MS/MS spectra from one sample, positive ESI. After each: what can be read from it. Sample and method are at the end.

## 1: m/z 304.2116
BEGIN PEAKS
57.071,94 [C4H9+]
74.097,999
75.100,62
208.883,72
226.894,154
241.885,65
247.896,93
256.941,50
263.891,120
291.885,57
END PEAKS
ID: Ion formula C15H30NO5+; adduct and structure open. Observed at 128 s.

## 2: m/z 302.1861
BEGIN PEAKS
74.097,97 [C4H12N+]
85.065,93 [C5H9O+]
92.050,50 [C6H6N+]
120.056,999 [C6H6N3+]
121.060,66
204.113,932 [C11H14N3O+ (loss of C6H10O)]
205.116,129
274.932,154
END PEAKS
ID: Ion C17H24N3O2+; neutral C17H23N3O2, RDBE 8; structure open. Observed at 123 s.

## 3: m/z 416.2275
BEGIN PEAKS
57.071,40 [C4H9+]
74.097,73 [C4H12N+]
81.070,241 [C6H9+]
84.081,171 [C5H10N+]
99.044,128 [C5H7O2+]
102.092,160 [C5H12NO+]
115.039,154 [C5H7O3+]
123.117,553 [C9H15+]
124.120,59
145.049,185 [C6H9O4+]
159.065,380 [C7H11O4+]
176.092,51 [C7H14NO4+]
202.107,560 [C9H16NO4+]
203.111,67
216.123,999 [C10H18NO4+]
217.126,121
242.138,53 [C12H20NO4+]
416.228,169 [precursor]
END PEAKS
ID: Likely formula C20H33NO8 ([M+H]+, ion C20H34NO8+). Observed at 142 s.

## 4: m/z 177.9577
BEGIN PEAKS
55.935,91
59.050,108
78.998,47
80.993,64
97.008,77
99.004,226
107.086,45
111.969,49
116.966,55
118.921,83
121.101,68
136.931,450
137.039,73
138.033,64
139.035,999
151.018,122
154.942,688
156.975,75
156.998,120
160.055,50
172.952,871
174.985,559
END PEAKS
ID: Unassigned. Observed at 37 s.

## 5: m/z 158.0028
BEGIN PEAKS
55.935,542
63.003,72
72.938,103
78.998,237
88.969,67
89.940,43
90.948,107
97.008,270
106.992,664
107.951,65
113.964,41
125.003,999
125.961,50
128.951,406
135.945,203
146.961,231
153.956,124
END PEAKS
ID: Unassigned. Observed at 110 s.

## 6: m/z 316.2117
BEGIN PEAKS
57.034,78 [C3H5O+]
57.071,85 [C4H9+]
58.066,59
73.029,184 [C3H5O2+]
74.097,999
75.100,48
85.065,264 [C5H9O+]
101.060,113 [C5H9O2+]
106.065,45
120.056,128
132.102,50
149.096,50 [C10H13O+]
220.108,999
221.111,102
256.940,63
316.213,48 [precursor]
END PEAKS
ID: Ion formula C16H30NO5+; adduct and structure open. Observed at 126 s.

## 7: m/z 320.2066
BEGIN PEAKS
55.935,79
57.070,52 [C4H9+]
70.066,121 [C4H8N+]
72.937,61
74.097,675 [C4H12N+]
83.049,55 [C5H7O+]
88.076,103 [C4H10NO+]
90.948,50
93.070,66 [C7H9+]
95.086,71 [C7H11+]
97.101,62 [C7H13+]
107.086,69 [C8H11+]
114.092,125 [C6H12NO+]
119.085,61 [C9H11+]
125.096,69 [C8H13O+]
132.102,999 [C6H14NO2+]
133.104,70
215.127,635 [C11H19O4+]
216.131,75
247.026,83
247.133,57
320.207,246 [precursor]
END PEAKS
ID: Likely formula C15H29NO6 ([M+H]+, ion C15H30NO6+). Observed at 145 s.
Possible structures for C15H29NO6 [M+H]+ (probability): O=C(O)CCCCCCCC(=O)OCCN(CCO)CCO (in silico), p=13%; other, p=87%

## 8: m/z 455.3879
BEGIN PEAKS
81.070,672 [C6H9+]
93.070,310 [C7H9+]
95.086,999 [C7H11+]
107.086,741 [C8H11+]
109.101,771 [C8H13+]
119.086,398 [C9H11+]
121.101,866
123.117,416 [C9H15+]
133.101,371
135.117,671 [C10H15+]
137.132,520 [C10H17+]
147.117,392 [C11H15+]
149.132,421 [C11H17+]
161.132,536 [C12H17+]
163.148,350 [C12H19+]
173.132,312 [C13H17+]
175.148,350 [C13H19+]
177.164,908 [C13H21+]
187.148,354 [C14H19+]
189.164,328 [C14H21+]
215.179,327 [C16H23+]
243.210,390 [C18H27+]
END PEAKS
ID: Ion formula C31H51O2+; adduct and structure open. Observed at 4 s.

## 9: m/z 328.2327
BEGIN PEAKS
57.071,90 [C4H9+]
73.065,435 [C4H9O+]
74.097,999
75.100,48
89.060,491 [C4H9O2+]
102.092,82
117.091,371 [C6H13O2+]
133.086,177
161.117,44
187.112,79
278.865,43
303.024,43
END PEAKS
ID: Ion formula C14H34NO7+; adduct and structure open. Likely class: Organooxygen compounds. Observed at 141 s.

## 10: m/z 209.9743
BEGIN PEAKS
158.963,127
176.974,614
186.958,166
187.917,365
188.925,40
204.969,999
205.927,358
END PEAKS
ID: No confident match or formula. Observed at 48 s.

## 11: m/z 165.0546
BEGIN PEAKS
67.055,48 [C5H7+ (loss of C4H2O3)]
79.055,47 [C6H7+ (loss of C3H2O3)]
84.960,177
91.055,87 [C7H7+ (loss of C2H2O3)]
93.070,82 [C7H9+ (loss of C2O3)]
95.086,62
105.070,56
107.086,97
109.065,47 [C7H9O+ (loss of C2O2)]
116.966,41
119.049,287 [C8H7O+ (loss of CH2O2)]
119.086,103
121.101,96
123.081,255
137.096,61
147.044,999 [C9H7O2+ (loss of H2O)]
147.080,50
148.047,117
149.096,44
165.055,57 [precursor]
END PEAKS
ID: Ion formula C9H9O3+; adduct and structure open. Observed at 159 s.

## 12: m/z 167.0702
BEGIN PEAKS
73.029,156 [C3H5O2+ (loss of C6H6O)]
81.070,216 [C6H9+ (loss of C3H2O3)]
84.960,287
93.070,225 [C7H9+ (loss of C2H2O3)]
95.086,230 [C7H11+ (loss of C2O3)]
97.065,159 [C6H9O+ (loss of C3H2O2)]
107.086,263
109.065,439 [C7H9O+ (loss of C2H2O2)]
111.044,384 [C6H7O2+ (loss of C3H4O)]
116.966,157
121.028,999 [C7H5O2+ (loss of C2H6O)]
121.065,178 [C8H9O+ (loss of CH2O2)]
121.101,156
123.080,348 [C8H11O+ (loss of CO2)]
125.060,207 [C7H9O2+ (loss of C2H2O)]
128.951,545
139.075,339 [C8H11O2+ (loss of CO)]
139.982,149
146.961,325
149.060,554 [C9H9O2+ (loss of H2O)]
151.075,154
167.070,169 [precursor]
END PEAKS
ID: Likely formula C9H10O3 ([M+H]+, ion C9H11O3+). Observed at 91 s.
Possible structures for C9H10O3 [M+H]+ (probability): Ethyl salicylate, CCOC(=O)c1ccccc1O, p=13%; 3-hydroxy-1-(4-hydroxyphenyl)propan-1-one, O=C(CCO)c1ccc(O)cc1, p=4%; 2-Ethoxybenzoic acid, CCOc1ccccc1C(=O)O, p=4%; other, p=79%

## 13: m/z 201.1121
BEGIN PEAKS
67.055,139 [C5H7+]
69.070,80 [C5H9+]
83.086,92 [C6H11+]
91.055,243 [C7H7+]
93.070,195 [C7H9+]
95.086,546 [C7H11+]
105.070,100 [C8H9+ (loss of C2H8O4)]
109.101,316 [C8H13+ (loss of C2H4O4)]
119.086,999 [C9H11+ (loss of CH6O4)]
120.056,226
120.089,105
137.096,919 [C9H13O+ (loss of CH2O2 + H2O)]
138.099,100
147.080,160 [C10H11O+ (loss of 3 H2O)]
155.107,101 [C9H15O2+ (loss of CH2O2)]
157.101,81
165.091,175 [C10H13O2+ (loss of 2 H2O)]
176.974,125
178.969,274
179.066,245
183.101,91 [C10H15O3+ (loss of H2O)]
201.112,281 [precursor]
END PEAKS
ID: Likely formula C10H16O4 ([M+H]+, ion C10H17O4+). Observed at 155 s.

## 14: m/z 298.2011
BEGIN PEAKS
55.935,93
57.071,101 [C4H9+]
74.097,680 [C4H12N+]
81.071,121 [C6H9+]
84.081,175 [C5H10N+]
86.097,700 [C5H12N+]
99.044,143 [C5H7O2+]
102.092,207 [C5H12NO+]
115.039,176 [C5H7O3+]
120.056,512
123.117,185 [C9H15+]
133.102,95
159.065,374 [C7H11O4+]
173.132,80 [C13H17+]
204.113,436
216.123,999 [C10H18NO4+ (loss of C6H10)]
217.126,124
253.194,116
256.940,108
258.887,112
276.899,353
280.898,446
END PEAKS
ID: Ion formula C16H28NO4+; adduct and structure open. Observed at 120 s.

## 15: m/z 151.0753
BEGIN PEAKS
55.018,145 [C3H3O+ (loss of C6H8O)]
55.055,81 [C4H7+ (loss of C5H4O2)]
67.055,246 [C5H7+ (loss of C4H4O2)]
79.055,298 [C6H7+ (loss of C3H4O2)]
81.070,248 [C6H9+ (loss of C3H2O2)]
91.055,107 [C7H7+ (loss of C2H4O2)]
93.070,396 [C7H9+ (loss of C2H2O2)]
95.050,240 [C6H7O+ (loss of C3H4O)]
95.086,421 [C7H11+ (loss of C2O2)]
105.034,130 [C7H5O+ (loss of C2H6O)]
105.070,344 [C8H9+ (loss of CH2O2)]
107.086,484 [C8H11+ (loss of CO2)]
109.065,222 [C7H9O+ (loss of C2H2O)]
111.081,185
111.969,116
123.081,999 [C8H11O+ (loss of CO)]
124.084,90
125.096,157
128.019,83
133.065,104 [C9H9O+ (loss of H2O)]
135.080,167
151.075,299 [precursor]
END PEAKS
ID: Ion formula C9H11O2+; adduct and structure open. Observed at 118 s.

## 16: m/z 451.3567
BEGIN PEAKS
81.070,439 [C6H9+]
93.070,472 [C7H9+]
95.086,778 [C7H11+]
105.070,311 [C8H9+]
107.086,758 [C8H11+]
109.101,876 [C8H13+]
119.086,560 [C9H11+]
121.101,773
123.117,484 [C9H15+]
133.101,575
135.117,999 [C10H15+]
145.101,295 [C11H13+]
147.117,421 [C11H15+]
159.117,400 [C12H15+]
161.132,873 [C12H17+]
163.148,445 [C12H19+]
173.133,380 [C13H17+]
175.149,425 [C13H19+]
177.164,630 [C13H21+]
185.132,364 [C14H17+]
201.163,302
255.210,647
END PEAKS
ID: Ion formula C31H47O2+; adduct and structure open. Observed at 5 s.

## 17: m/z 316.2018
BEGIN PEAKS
74.097,171 [C4H12N+]
99.081,161 [C6H11O+]
120.056,999 [C6H6N3+]
121.060,61
218.129,456 [C12H16N3O+ (loss of C6H10O)]
219.132,67
END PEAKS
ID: Best formula C18H25N3O2 as [M+H]+; not identified further. Observed at 158 s.

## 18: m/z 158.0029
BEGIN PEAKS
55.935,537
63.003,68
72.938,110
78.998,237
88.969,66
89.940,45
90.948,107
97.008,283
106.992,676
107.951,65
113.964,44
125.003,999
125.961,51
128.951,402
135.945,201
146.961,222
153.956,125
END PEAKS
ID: Unknown. Observed at 86 s.

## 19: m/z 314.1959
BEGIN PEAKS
55.935,41
57.071,102 [C4H9+]
74.097,999
75.100,41
102.092,77
149.096,48 [C10H13O+]
151.039,77 [C8H7O3+]
187.112,186 [C13H15O+]
298.895,40
END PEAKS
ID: Ion formula C16H28NO5+; adduct and structure open. Observed at 109 s.

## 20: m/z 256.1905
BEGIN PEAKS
55.935,234
57.071,192 [C4H9+]
74.097,999
81.070,263 [C6H9+]
83.050,103 [C5H7O+]
90.948,99
93.070,102 [C7H9+]
95.086,161 [C7H11+]
107.086,116 [C8H11+]
109.101,114 [C8H13+]
111.081,103 [C7H11O+]
119.086,99 [C9H11+]
189.034,108
207.042,174
213.070,164
217.065,115
234.886,308
234.952,110
235.076,199
236.940,235
238.929,169
241.064,186
END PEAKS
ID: Ion formula C14H26NO3+; adduct and structure open. Observed at 139 s.

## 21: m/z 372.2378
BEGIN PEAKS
57.071,81 [C4H9+]
73.065,114 [C4H9O+]
74.097,999
75.100,50
89.060,138 [C4H9O2+]
117.091,78 [C6H13O2+]
120.056,69
133.086,56
216.847,40
END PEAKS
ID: Ion formula C19H34NO6+; adduct and structure open. Observed at 138 s.

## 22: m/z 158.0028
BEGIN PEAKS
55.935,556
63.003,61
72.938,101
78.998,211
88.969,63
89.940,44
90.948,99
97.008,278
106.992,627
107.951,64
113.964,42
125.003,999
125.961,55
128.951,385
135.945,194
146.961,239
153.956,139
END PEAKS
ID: Unknown. Observed at 135 s.

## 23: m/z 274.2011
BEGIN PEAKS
57.071,105 [C4H9+]
74.097,999
75.100,52
121.028,56 [C7H5O2+]
172.952,40
226.893,49
230.942,388
246.937,259
END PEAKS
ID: Ion formula C14H28NO4+; adduct and structure open. Observed at 80 s.

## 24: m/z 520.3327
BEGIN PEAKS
74.097,139
87.044,73 [C4H7O2+]
89.060,999 [C4H9O2+]
90.063,50
133.086,427
177.112,89 [C8H17O4+]
256.939,54
END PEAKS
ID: [M+NH4]+ of C22H46O12: undecaethylene glycol, OCCOCCOCCOCCOCCOCCOCCOCCOCCOCCOCCO, or an isomer much like it. Observed at 123 s.
Possible structures for C22H46O12 [M+NH4]+ (probability): undecaethylene glycol, OCCOCCOCCOCCOCCOCCOCCOCCOCCOCCOCCO, p=46%; other, p=54%

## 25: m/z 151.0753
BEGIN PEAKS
55.019,231 [C3H3O+ (loss of C6H8O)]
67.055,296 [C5H7+ (loss of C4H4O2)]
79.055,402 [C6H7+ (loss of C3H4O2)]
81.070,443 [C6H9+ (loss of C3H2O2)]
91.055,194 [C7H7+ (loss of C2H4O2)]
93.070,613 [C7H9+ (loss of C2H2O2)]
95.050,813 [C6H7O+ (loss of C3H4O)]
95.086,531 [C7H11+ (loss of C2O2)]
97.008,187
105.070,438 [C8H9+ (loss of CH2O2)]
107.049,299 [C7H7O+ (loss of C2H4O)]
107.086,999 [C8H11+ (loss of CO2)]
109.065,532 [C7H9O+ (loss of C2H2O)]
109.101,194
110.060,218
111.044,236 [C6H7O2+ (loss of C3H4)]
111.081,370
123.081,673 [C8H11O+ (loss of CO)]
125.060,204 [C7H9O2+ (loss of C2H2)]
125.096,195
135.081,253
151.075,394 [precursor]
END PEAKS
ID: Ion formula C9H11O2+; adduct and structure open. Observed at 84 s.

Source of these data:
Source given for the study: environmental samples
Mass spectrometer: Q Exactive HF
Preparation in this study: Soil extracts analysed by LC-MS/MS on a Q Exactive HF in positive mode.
Method: positive mode LC-MS/MS, Q Exactive HF
Setting: forest
Material: forest soil
Study: Tuebingen Forest Soil Meta-Metabolome
